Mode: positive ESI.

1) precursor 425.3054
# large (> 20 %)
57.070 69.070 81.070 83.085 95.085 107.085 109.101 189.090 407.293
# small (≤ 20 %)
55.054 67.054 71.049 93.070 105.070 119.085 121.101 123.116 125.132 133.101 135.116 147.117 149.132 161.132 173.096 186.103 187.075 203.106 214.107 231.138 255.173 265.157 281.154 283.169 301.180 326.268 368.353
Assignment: The ion is C28H41O3+. Estimated probability 1.00. Retention 8.2 min.
Fragment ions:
55.054 C4H7+
57.070 C4H9+
67.054 C5H7+
69.070 C5H9+
71.049 C4H7O+
81.070 C6H9+
83.085 C6H11+
93.070 C7H9+
95.085 C7H11+
105.070 C8H9+
107.085 C8H11+
109.101 C8H13+
119.085 C9H11+
121.101 C9H13+
123.116 C9H15+
125.132 C9H17+
133.101 C10H13+
135.116 C10H15+
147.117 C11H15+
149.132 C11H17+
161.132 C12H17+
173.096 C12H13O+
187.075 C12H11O2+
189.090 C12H13O2+
203.106 C13H15O2+
231.138 C15H19O2+
255.173 C18H23O+
265.157 C19H21O+
281.154 C19H21O2+
283.169 C19H23O2+
301.180 C19H25O3+
407.293 C28H39O2+

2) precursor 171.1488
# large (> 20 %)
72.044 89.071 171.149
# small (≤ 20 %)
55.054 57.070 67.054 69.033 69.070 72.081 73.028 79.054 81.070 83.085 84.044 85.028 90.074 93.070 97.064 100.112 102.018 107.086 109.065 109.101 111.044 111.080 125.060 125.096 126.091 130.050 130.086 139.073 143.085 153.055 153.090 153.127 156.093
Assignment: C9H19N2O+; most likely C9H18N2O as [M+H]+. No structure assigned. Estimated probability 0.94. Retention 8.2 min.
Fragment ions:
55.054 C4H7+
57.070 C4H9+
69.070 C5H9+
72.044 C3H6NO+
81.070 C6H9+
83.085 C6H11+
84.044 C4H6NO+
89.071 C3H9N2O+
100.112 C6H14N+
109.101 C8H13+
171.149 C9H19N2O+ precursor
Candidates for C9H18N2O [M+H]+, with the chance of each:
3-Cyclohexyl-1,1-dimethylurea, CN(C)C(=O)NC1CCCCC1 14%
other 86%

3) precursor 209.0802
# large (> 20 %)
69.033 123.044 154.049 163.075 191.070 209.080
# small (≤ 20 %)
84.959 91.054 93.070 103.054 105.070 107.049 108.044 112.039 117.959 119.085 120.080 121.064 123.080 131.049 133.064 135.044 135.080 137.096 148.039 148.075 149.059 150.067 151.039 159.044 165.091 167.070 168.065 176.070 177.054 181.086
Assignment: Formula only (level 4): ion C11H13O4+; adduct uncertain. Retention 8.3 min.
Fragment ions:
69.033 C4H5O+
91.054 C7H7+
93.070 C7H9+
103.054 C8H7+
105.070 C8H9+
107.049 C7H7O+
119.085 C9H11+
121.064 C8H9O+
123.044 C7H7O2+
123.080 C8H11O+
131.049 C9H7O+
133.064 C9H9O+
135.044 C8H7O2+
135.080 C9H11O+
137.096 C9H13O+
149.059 C9H9O2+
151.039 C8H7O3+
159.044 C10H7O2+
163.075 C10H11O2+
165.091 C10H13O2+
167.070 C9H11O3+
177.054 C10H9O3+
181.086 C10H13O3+
191.070 C11H11O3+
209.080 C11H13O4+ precursor

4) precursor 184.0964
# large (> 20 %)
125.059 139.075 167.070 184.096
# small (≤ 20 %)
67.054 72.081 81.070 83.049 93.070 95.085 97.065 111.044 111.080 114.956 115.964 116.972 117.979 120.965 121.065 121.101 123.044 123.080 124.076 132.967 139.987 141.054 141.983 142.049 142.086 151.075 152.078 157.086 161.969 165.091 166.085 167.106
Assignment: The ion is C9H14NO3+. Estimated probability 0.99. Retention 8.2 min.
Fragment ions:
67.054 C5H7+
72.081 C4H10N+
81.070 C6H9+
83.049 C5H7O+
93.070 C7H9+
95.085 C7H11+
97.065 C6H9O+
111.044 C6H7O2+
111.080 C7H11O+
121.065 C8H9O+
123.044 C7H7O2+
123.080 C8H11O+
124.076 C7H10NO+
125.059 C7H9O2+
139.075 C8H11O2+
141.054 C7H9O3+
142.049 C6H8NO3+
142.086 C7H12NO2+
157.086 C8H13O3+
166.085 C9H12NO2+
167.070 C9H11O3+
184.096 C9H14NO3+ precursor

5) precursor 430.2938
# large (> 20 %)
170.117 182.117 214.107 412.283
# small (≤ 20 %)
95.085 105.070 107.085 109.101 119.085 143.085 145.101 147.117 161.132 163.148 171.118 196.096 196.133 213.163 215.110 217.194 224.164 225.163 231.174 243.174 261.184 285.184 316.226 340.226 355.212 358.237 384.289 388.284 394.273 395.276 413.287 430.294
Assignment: [M+H]+ of C26H39NO4; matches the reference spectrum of CCC(C)c1c(O)c(C(=O)C2C3C(C)CC(C)CC3C=CC2C2(C)OC2C)c(O)n1C. Retention 8.1 min.
Fragment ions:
95.085 C7H11+
105.070 C8H9+
107.085 C8H11+
109.101 C8H13+
119.085 C9H11+
143.085 C11H11+
145.101 C11H13+
147.117 C11H15+
161.132 C12H17+
163.148 C12H19+
170.117 C9H16NO2+
182.117 C10H16NO2+
196.096 C10H14NO3+
196.133 C11H18NO2+
213.163 C16H21+
214.107 C10H16NO4+
217.194 C16H25+
224.164 C13H22NO2+
225.163 C17H21+
231.174 C16H23O+
243.174 C17H23O+
261.184 C17H25O2+
285.184 C19H25O2+
316.226 C20H30NO2+
340.226 C22H30NO2+
358.237 C22H32NO3+
384.289 C25H38NO2+
388.284 C24H38NO3+
394.273 C26H36NO2+
412.283 C26H38NO3+
430.294 C26H40NO4+ precursor

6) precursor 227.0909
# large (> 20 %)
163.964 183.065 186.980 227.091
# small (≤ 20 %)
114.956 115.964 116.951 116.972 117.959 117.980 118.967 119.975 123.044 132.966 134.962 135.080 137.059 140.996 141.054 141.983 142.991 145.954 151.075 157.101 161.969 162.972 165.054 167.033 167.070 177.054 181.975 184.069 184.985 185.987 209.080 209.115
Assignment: C11H15O5+; most likely C11H14O5 as [M+H]+. No structure assigned. Estimated probability 0.96. Retention 8.2 min.
Fragment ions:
123.044 C7H7O2+
135.080 C9H11O+
137.059 C8H9O2+
141.054 C7H9O3+
151.075 C9H11O2+
165.054 C9H9O3+
167.033 C8H7O4+
167.070 C9H11O3+
183.065 C9H11O4+
209.080 C11H13O4+
227.091 C11H15O5+ precursor
Candidates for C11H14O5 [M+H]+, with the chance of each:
pyrenocine B, COc1cc(=O)oc(C)c1C(=O)CC(C)O 26%
Cc1c(O)c2c(oc1=O)C(C)(O)C(C)OC2 6%
1-(3-acetyl-5-methoxyfuran-2-yl)-3-hydroxybutan-1-one, COc1cc(C(C)=O)c(C(=O)CC(C)O)o1 5%
Isochlamydosporol, COc1cc(=O)oc2c1C(O)OC(C)C2C 4%
other 59%

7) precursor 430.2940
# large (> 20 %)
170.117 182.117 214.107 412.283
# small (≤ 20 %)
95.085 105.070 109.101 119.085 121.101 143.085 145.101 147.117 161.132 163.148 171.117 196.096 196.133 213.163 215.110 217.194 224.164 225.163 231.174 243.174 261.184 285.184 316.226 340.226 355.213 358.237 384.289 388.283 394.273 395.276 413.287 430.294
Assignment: [M+H]+ of C26H39NO4; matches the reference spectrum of c1(C(=O)C2C3C(C)CC(C)CC3C=CC2C2(C)OC2C)c(O)c(C(C)CC)n(C)c1O. Retention 8.2 min.
Fragment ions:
95.085 C7H11+
105.070 C8H9+
109.101 C8H13+
119.085 C9H11+
121.101 C9H13+
143.085 C11H11+
145.101 C11H13+
147.117 C11H15+
161.132 C12H17+
163.148 C12H19+
170.117 C9H16NO2+
171.117 C13H15+
182.117 C10H16NO2+
196.096 C10H14NO3+
196.133 C11H18NO2+
213.163 C16H21+
214.107 C10H16NO4+
217.194 C16H25+
224.164 C13H22NO2+
225.163 C17H21+
231.174 C16H23O+
243.174 C17H23O+
261.184 C17H25O2+
285.184 C19H25O2+
316.226 C20H30NO2+
340.226 C22H30NO2+
358.237 C22H32NO3+
384.289 C25H38NO2+
388.283 C24H38NO3+
394.273 C26H36NO2+
412.283 C26H38NO3+
430.294 C26H40NO4+ precursor

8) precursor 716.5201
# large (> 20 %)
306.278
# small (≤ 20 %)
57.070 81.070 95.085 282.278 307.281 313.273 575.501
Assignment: The ion is C39H75NO8P+. Class: Glycerophospholipids. Estimated probability 0.96. Retention 8.3 min.
Fragment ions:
282.278 C18H36NO+
306.278 C20H36NO+
313.273 C19H37O3+

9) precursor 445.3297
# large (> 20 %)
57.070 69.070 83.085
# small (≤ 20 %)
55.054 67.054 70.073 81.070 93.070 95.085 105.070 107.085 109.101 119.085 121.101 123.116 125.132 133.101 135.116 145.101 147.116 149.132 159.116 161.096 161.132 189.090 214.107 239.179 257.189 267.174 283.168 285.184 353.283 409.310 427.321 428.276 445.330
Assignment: C28H45O4+; most likely C28H44O4 as [M+H]+. No structure assigned. Estimated probability 0.91. Retention 8.2 min.
Fragment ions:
55.054 C4H7+
57.070 C4H9+
67.054 C5H7+
69.070 C5H9+
81.070 C6H9+
83.085 C6H11+
93.070 C7H9+
95.085 C7H11+
105.070 C8H9+
107.085 C8H11+
109.101 C8H13+
119.085 C9H11+
121.101 C9H13+
123.116 C9H15+
125.132 C9H17+
133.101 C10H13+
135.116 C10H15+
145.101 C11H13+
147.116 C11H15+
149.132 C11H17+
159.116 C12H15+
161.096 C11H13O+
161.132 C12H17+
189.090 C12H13O2+
239.179 C18H23+
257.189 C18H25O+
285.184 C19H25O2+
353.283 C25H37O+
409.310 C28H41O2+
445.330 C28H45O4+ precursor
Candidates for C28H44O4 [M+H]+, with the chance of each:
3beta,5alpha,9alpha-trihydroxyergosta-7,22-dien-6-one, CC(C)C(C)C=CC(C)C1CCC2C3=CC(=O)C4(O)CC(O)CCC4(C)C3(O)CCC21C 32%
CC(C)C(C)C=CC(C)C1CCC2C1(C)CCC1C23OOC2(C=C3O)CC(O)CCC12C 7%
5,9-Epidioxy-3-hydroxyergost-7-en-6-one, CC(C)C(C)CCC(C)C1CCC2C3=CC(=O)C45CC(O)CCC4(C)C3(CCC21C)OO5 4%
CC(C)C(C)C=CC(C)C1CCC2C1(C)CCC1C23OOC2(CC(O)CCC12C)C1OC13 3%
other 54%

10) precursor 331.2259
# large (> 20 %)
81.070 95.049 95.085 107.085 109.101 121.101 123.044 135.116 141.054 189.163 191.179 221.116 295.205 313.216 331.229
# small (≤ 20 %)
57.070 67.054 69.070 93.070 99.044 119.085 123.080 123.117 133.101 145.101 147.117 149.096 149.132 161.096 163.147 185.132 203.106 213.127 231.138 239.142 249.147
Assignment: C21H31O3+; most likely C21H30O3 as [M+H]+. No structure assigned. Estimated probability 0.89. Retention 8.2 min.
Fragment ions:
57.070 C4H9+
67.054 C5H7+
69.070 C5H9+
81.070 C6H9+
93.070 C7H9+
95.049 C6H7O+
95.085 C7H11+
99.044 C5H7O2+
107.085 C8H11+
109.101 C8H13+
119.085 C9H11+
121.101 C9H13+
123.044 C7H7O2+
123.080 C8H11O+
123.117 C9H15+
133.101 C10H13+
135.116 C10H15+
141.054 C7H9O3+
145.101 C11H13+
147.117 C11H15+
149.096 C10H13O+
149.132 C11H17+
161.096 C11H13O+
163.147 C12H19+
185.132 C14H17+
189.163 C14H21+
191.179 C14H23+
203.106 C13H15O2+
213.127 C15H17O+
221.116 C13H17O3+
231.138 C15H19O2+
249.147 C15H21O3+
295.205 C21H27O+
313.216 C21H29O2+
331.229 C21H31O3+ precursor

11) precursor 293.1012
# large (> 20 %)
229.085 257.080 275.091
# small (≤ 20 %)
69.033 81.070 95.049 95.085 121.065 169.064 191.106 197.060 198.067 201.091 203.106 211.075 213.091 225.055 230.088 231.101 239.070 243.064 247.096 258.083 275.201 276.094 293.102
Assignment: [M+H]+ of C15H16O6. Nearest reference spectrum Altenuene, COc1cc(O)c2c(c1)C1=CC(O)C(O)CC1(C)OC2=O; the fit is partial, so an isomer is as likely. Retention 8.2 min.
Fragment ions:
69.033 C4H5O+
169.064 C12H9O+
191.106 C12H15O2+
197.060 C13H9O2+
201.091 C13H13O2+
203.106 C13H15O2+
211.075 C14H11O2+
213.091 C14H13O2+
225.055 C14H9O3+
229.085 C14H13O3+
231.101 C14H15O3+
239.070 C15H11O3+
257.080 C15H13O4+
275.091 C15H15O5+
293.102 C15H17O6+ precursor

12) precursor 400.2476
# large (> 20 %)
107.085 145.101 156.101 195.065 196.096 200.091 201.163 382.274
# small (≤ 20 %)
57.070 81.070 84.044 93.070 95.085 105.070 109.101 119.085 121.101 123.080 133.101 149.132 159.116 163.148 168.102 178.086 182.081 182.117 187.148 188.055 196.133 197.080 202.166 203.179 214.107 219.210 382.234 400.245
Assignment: C24H34NO4+; most likely C24H33NO4 as [M+H]+. No structure assigned. Estimated probability 0.98. Retention 8.3 min.
Fragment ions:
57.070 C4H9+
81.070 C6H9+
84.044 C4H6NO+
93.070 C7H9+
95.085 C7H11+
105.070 C8H9+
107.085 C8H11+
109.101 C8H13+
119.085 C9H11+
121.101 C9H13+
123.080 C8H11O+
133.101 C10H13+
145.101 C11H13+
149.132 C11H17+
156.101 C8H14NO2+
159.116 C12H15+
163.148 C12H19+
168.102 C9H14NO2+
178.086 C10H12NO2+
182.081 C9H12NO3+
182.117 C10H16NO2+
187.148 C14H19+
195.065 C10H11O4+
196.096 C10H14NO3+
196.133 C11H18NO2+
197.080 C10H13O4+
200.091 C9H14NO4+
201.163 C15H21+
203.179 C15H23+
214.107 C10H16NO4+
219.210 C16H27+
400.245 C24H34NO4+ precursor
Candidates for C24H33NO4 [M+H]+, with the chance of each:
CC=CC=CC1C=CC2CC(C)CCC2C1(C)C(=O)C1C(=O)NC(C(C)O)C1=O 17%
CC=CC=CC1C=CC2CC(C)CCC2C1(C)C(=O)C1=C(O)C(CO)N(C)C1=O (in silico) 7%
other 76%

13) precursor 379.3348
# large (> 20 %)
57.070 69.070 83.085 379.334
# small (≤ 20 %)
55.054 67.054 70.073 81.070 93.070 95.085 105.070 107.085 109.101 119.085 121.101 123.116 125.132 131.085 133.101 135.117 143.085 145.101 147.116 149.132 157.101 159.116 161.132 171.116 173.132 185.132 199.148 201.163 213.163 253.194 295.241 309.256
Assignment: The ion is C28H43+. Estimated probability 1.00. Retention 8.3 min.
Fragment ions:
55.054 C4H7+
57.070 C4H9+
67.054 C5H7+
69.070 C5H9+
81.070 C6H9+
83.085 C6H11+
93.070 C7H9+
95.085 C7H11+
105.070 C8H9+
107.085 C8H11+
109.101 C8H13+
119.085 C9H11+
121.101 C9H13+
123.116 C9H15+
125.132 C9H17+
131.085 C10H11+
133.101 C10H13+
135.117 C10H15+
145.101 C11H13+
147.116 C11H15+
149.132 C11H17+
157.101 C12H13+
159.116 C12H15+
161.132 C12H17+
173.132 C13H17+
199.148 C15H19+
253.194 C19H25+
295.241 C22H31+
309.256 C23H33+
379.334 C28H43+ precursor
Candidates, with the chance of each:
Ergosterol, CC(C)C(C)C=CC(C)C1CCC2C3=CC=C4CC(O)CCC4(C)C3CCC21C as [M+H-H2O]+ 26%
CC(C)C(C)C=CC(C)C1CCC2C3C(O)C=C4CC(O)CCC4(C)C3CCC12C as [M+H-2H2O]+ 8%
CC1=C(C=CC2=CCCC3(C)C2CCC3C(C)C=CC(C)C(C)C)CC(O)CC1 as [M+H-H2O]+ 4%
ergosta-7,22-diene-3beta,6beta-diol, CC(C)C(C)C=CC(C)C1CCC2C3=CC(O)C4CC(O)CCC4(C)C3CCC21C as [M+H-2H2O]+ 3%
other 59%

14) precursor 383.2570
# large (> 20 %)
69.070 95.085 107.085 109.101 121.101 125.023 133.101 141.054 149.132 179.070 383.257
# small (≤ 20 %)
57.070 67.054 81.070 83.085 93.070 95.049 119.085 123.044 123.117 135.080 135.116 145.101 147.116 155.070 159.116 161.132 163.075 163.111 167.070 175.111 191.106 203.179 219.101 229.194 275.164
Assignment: The ion is C25H35O3+. Estimated probability 0.95. Retention 8.1 min.
Fragment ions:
57.070 C4H9+
67.054 C5H7+
69.070 C5H9+
81.070 C6H9+
83.085 C6H11+
93.070 C7H9+
95.049 C6H7O+
95.085 C7H11+
107.085 C8H11+
109.101 C8H13+
119.085 C9H11+
121.101 C9H13+
123.044 C7H7O2+
123.117 C9H15+
125.023 C6H5O3+
133.101 C10H13+
135.080 C9H11O+
135.116 C10H15+
141.054 C7H9O3+
145.101 C11H13+
147.116 C11H15+
149.132 C11H17+
155.070 C8H11O3+
159.116 C12H15+
161.132 C12H17+
163.075 C10H11O2+
163.111 C11H15O+
167.070 C9H11O3+
175.111 C12H15O+
179.070 C10H11O3+
191.106 C12H15O2+
203.179 C15H23+
219.101 C13H15O3+
229.194 C17H25+
275.164 C17H23O3+
383.257 C25H35O3+ precursor

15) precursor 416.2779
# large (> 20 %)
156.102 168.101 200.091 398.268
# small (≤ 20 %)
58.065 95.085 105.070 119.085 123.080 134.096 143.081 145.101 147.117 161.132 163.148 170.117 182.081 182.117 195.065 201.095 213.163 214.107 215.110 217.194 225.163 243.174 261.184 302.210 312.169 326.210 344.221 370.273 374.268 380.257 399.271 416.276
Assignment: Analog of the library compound (CCC(C)c1c(O)c(C(=O)C2C3C(C)CC(C)CC3C=CC2C2(C)OC2C)c(O)n1C); mass difference -14.0157, -CH2. 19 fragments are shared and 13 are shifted. Formula C25H37NO4, [M+H]+. Suggests one CH2 fewer (demethylated form or lower homolog). The formula is firmer than the structure. Retention 8.1 min.
Fragment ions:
95.085 C7H11+
105.070 C8H9+
119.085 C9H11+
145.101 C11H13+
147.117 C11H15+
156.102 C8H14NO2+
161.132 C12H17+
163.148 C12H19+
168.101 C9H14NO2+
170.117 C9H16NO2+
182.081 C9H12NO3+
182.117 C10H16NO2+
200.091 C9H14NO4+
213.163 C16H21+
214.107 C10H16NO4+
217.194 C16H25+
225.163 C17H21+
243.174 C17H23O+
261.184 C17H25O2+
302.210 C19H28NO2+
326.210 C21H28NO2+
344.221 C21H30NO3+
370.273 C24H36NO2+
374.268 C23H36NO3+
380.257 C25H34NO2+
398.268 C25H36NO3+
416.276 C25H38NO4+ precursor

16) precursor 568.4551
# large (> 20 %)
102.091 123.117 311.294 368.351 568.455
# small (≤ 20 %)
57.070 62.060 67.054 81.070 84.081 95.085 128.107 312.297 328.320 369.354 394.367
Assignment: The ion is C33H62NO6+. Estimated probability 0.99. Retention 8.1 min.
Fragment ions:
62.060 C2H8NO+
81.070 C6H9+
84.081 C5H10N+
102.091 C5H12NO+
123.117 C9H15+
311.294 C20H39O2+
368.351 C23H46NO2+
394.367 C25H48NO2+
568.455 C33H62NO6+ precursor

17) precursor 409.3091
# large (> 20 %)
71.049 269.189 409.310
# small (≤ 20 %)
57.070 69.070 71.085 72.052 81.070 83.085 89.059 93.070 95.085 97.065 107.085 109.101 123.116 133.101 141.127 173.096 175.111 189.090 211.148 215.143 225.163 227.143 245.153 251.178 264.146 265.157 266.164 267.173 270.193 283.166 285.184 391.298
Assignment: The ion is C28H41O2+. Class: Steroids and steroid derivatives. May be an in-source fragment. Estimated probability 0.96. Retention 8.2 min.
Fragment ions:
57.070 C4H9+
69.070 C5H9+
71.049 C4H7O+
71.085 C5H11+
81.070 C6H9+
83.085 C6H11+
95.085 C7H11+
123.116 C9H15+
175.111 C12H15O+
211.148 C16H19+
269.189 C19H25O+
391.298 C28H39O+
409.310 C28H41O2+ precursor

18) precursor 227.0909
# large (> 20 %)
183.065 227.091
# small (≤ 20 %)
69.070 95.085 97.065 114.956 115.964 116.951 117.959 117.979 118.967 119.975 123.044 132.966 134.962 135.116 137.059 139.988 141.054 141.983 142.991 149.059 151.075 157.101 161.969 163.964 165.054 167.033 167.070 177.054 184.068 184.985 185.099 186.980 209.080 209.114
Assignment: C11H15O5+; most likely C11H14O5 as [M+H]+. No structure assigned. Estimated probability 0.95. Retention 8.0 min.
Fragment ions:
123.044 C7H7O2+
137.059 C8H9O2+
141.054 C7H9O3+
151.075 C9H11O2+
165.054 C9H9O3+
167.033 C8H7O4+
167.070 C9H11O3+
177.054 C10H9O3+
183.065 C9H11O4+
209.080 C11H13O4+
227.091 C11H15O5+ precursor
Candidates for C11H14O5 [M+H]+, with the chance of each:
pyrenocine B, COc1cc(=O)oc(C)c1C(=O)CC(C)O 26%
Cc1c(O)c2c(oc1=O)C(C)(O)C(C)OC2 6%
1-(3-acetyl-5-methoxyfuran-2-yl)-3-hydroxybutan-1-one, COc1cc(C(C)=O)c(C(=O)CC(C)O)o1 5%
Isochlamydosporol, COc1cc(=O)oc2c1C(O)OC(C)C2C 4%
other 59%

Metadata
Source: Alternaria
Instrument: Q Exactive
Preparation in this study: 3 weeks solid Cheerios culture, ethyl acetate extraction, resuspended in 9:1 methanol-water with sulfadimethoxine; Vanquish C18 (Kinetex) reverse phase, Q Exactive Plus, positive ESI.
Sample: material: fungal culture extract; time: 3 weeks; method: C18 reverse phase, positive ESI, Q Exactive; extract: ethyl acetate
Data set: Chemical and Genetic Fungal Diversity
